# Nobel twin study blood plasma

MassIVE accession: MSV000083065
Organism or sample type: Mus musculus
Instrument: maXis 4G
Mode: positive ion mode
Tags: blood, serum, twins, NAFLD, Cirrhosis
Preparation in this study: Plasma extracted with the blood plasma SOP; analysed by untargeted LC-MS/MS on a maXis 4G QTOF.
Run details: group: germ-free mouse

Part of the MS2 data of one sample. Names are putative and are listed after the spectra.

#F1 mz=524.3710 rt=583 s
86.0973:7[C5H12N+] 104.1078:52[C5H14NO+] 125.0023:18 184.0740:100[C5H15NO4P+] 185.0784:9 336.2334:8[C16H35NO4P+ (loss of C10H20O3)] 506.3653:9[C26H53NO6P+ (loss of H2O)] 521.3137:18 522.3350:12 524.3712:81[precursor]
#F2 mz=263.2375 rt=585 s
81.0703:10[C6H9+ (loss of C12H22O)] 95.0865:18[C7H11+ (loss of C11H20O)] 109.1020:13[C8H13+ (loss of C10H18O)] 123.1170:5[C9H15+ (loss of C9H16O)] 137.1333:5[C10H17+ (loss of C8H14O)] 147.1158:7 149.1340:5[C11H17+ (loss of C7H14O)] 165.1661:5 245.2272:10[C18H29+ (loss of H2O)] 263.2375:100[precursor]
#F3 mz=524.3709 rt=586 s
104.1077:47[C5H14NO+] 125.0000:19[C2H6O4P+] 161.1198:8 184.0734:100[C5H15NO4P+] 185.0782:11 371.2594:10[C17H40O6P+ (loss of C9H15NO)] 506.3759:8 521.3109:25 522.3589:16 524.3723:69[precursor]
#F4 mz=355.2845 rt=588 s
81.0710:18[C6H9+] 95.0863:23[C7H11+] 109.1024:18[C8H13+] 119.0860:17[C9H11+] 245.2273:56[C18H29+ (loss of C3H10O4)] 246.2311:16 263.2387:100[C18H31O+ (loss of C3H8O3)] 264.2408:22 331.3070:20 337.2737:40
#F5 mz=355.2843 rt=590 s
81.0711:28[C6H9+] 95.0875:33 121.1013:16[C9H13+] 149.1334:23[C11H17+] 245.2275:91[C18H29+ (loss of C3H10O4)] 263.2372:100[C18H31O+ (loss of C3H8O3)] 264.2389:23 331.3043:35 337.2747:36[C21H37O3+ (loss of H2O)] 355.2818:17
#F6 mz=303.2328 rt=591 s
81.0703:9[C6H9+] 95.0875:9 107.0861:8[C8H11+ (loss of C12H20O2)] 121.1011:9[C9H13+ (loss of C11H18O2)] 135.1182:14[C10H15+ (loss of C10H16O2)] 149.1325:8[C11H17+ (loss of C9H14O2)] 175.1498:9[C13H19+ (loss of C7H12O2)] 189.1645:10[C14H21+ (loss of C6H10O2)] 285.2217:12[C20H29O+ (loss of H2O)] 303.2324:100[precursor]
#F7 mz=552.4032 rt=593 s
81.0708:8[C6H9+] 95.0859:6[C7H11+] 104.1077:19[C5H14NO+] 119.0825:4 184.0734:100[C5H15NO4P+] 279.2314:11 317.1713:5 335.1889:5 534.3807:5 552.3997:52[precursor]
#F8 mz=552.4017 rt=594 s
89.0602:8 95.0856:7[C7H11+] 104.1084:30[C5H14NO+] 124.9996:27[C2H6O4P+] 184.0743:100[C5H15NO4P+] 185.0791:9 223.0680:6 258.1133:6 534.3965:10[C28H57NO6P+ (loss of H2O)] 552.3986:84

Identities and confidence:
F1 (524.3710): Level 3: LPC 18:0 | C26H54NO7P | [M+H]+. The spectrum gives chain length, not branching or attachment site.
F2 (263.2375): Ion formula C18H31O+; adduct and structure open. Class: Fatty Acyls. May be an in-source fragment.
F3 (524.3709): Lipid: LPC 18:0 (C26H54NO7P, [M+H]+). Branching and the place of the chain on the backbone are not determined.
F4 (355.2845): Likely formula C21H38O4 ([M+H]+, ion C21H39O4+). Class: Fatty Acyls.
F5 (355.2843): Tentative: MG 18:2 (C21H38O4, [M+H]+). The chain is known only by its carbons and double bonds.
F6 (303.2328): Ion formula C20H31O2+; adduct and structure open.
F7 (552.4032): lysophosphatidylcholine; LPC 20:0; C28H58NO7P; [M+H]+. The spectrum gives chain length, not branching or attachment site.
F8 (552.4017): Level 3: LPC 20:0 | C28H58NO7P | [M+H]+.
